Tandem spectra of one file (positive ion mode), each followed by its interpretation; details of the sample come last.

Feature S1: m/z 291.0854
105.035 73
119.047 58 C8H7O+
123.043 698 C7H7O2+
139.039 999 C7H7O3+
140.044 91
147.043 238 C9H7O2+
151.039 69 C8H7O3+
161.057 204
179.000 60
179.069 116 C10H11O3+
189.054 69 C11H9O3+
207.065 174 C11H11O4+ (loss of C4H4O2)
215.022 96
231.062 77
Assignment: Level 2: epicatechin | C15H14O6 | [M+H]+ | Oc1cc(O)c2c(c1)OC(c1ccc(O)c(O)c1)C(O)C2 Alternative with the same formula: 3`,4,4`,5,7-Pentahydroxyflavan (Oc1cc(O)c2c(c1)OC(c1ccc(O)c(O)c1)CC2O). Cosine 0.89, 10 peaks. Elutes at 1.5 min.

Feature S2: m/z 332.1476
105.033 242 C7H5O+ benzoyl
106.038 23
137.059 21
149.059 999 C9H9O2+
150.062 111
167.068 32
Assignment: Best structure, with high confidence: Diethylene glycol dibenzoate, O=C(OCCOCCOC(=O)c1ccccc1)c1ccccc1 (C18H18O5, [M+NH4]+). Elutes at 2.4 min.
Candidates for C18H18O5 [M+NH4]+, with the chance of each: Diethylene glycol dibenzoate, O=C(OCCOCCOC(=O)c1ccccc1)c1ccccc1 (97%); something else (3%)

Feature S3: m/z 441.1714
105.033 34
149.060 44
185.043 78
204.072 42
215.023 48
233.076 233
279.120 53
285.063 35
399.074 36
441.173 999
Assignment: Not annotated. Elutes at 2.6 min.

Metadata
Source: Homo sapiens
MS platform: maXis
Preparation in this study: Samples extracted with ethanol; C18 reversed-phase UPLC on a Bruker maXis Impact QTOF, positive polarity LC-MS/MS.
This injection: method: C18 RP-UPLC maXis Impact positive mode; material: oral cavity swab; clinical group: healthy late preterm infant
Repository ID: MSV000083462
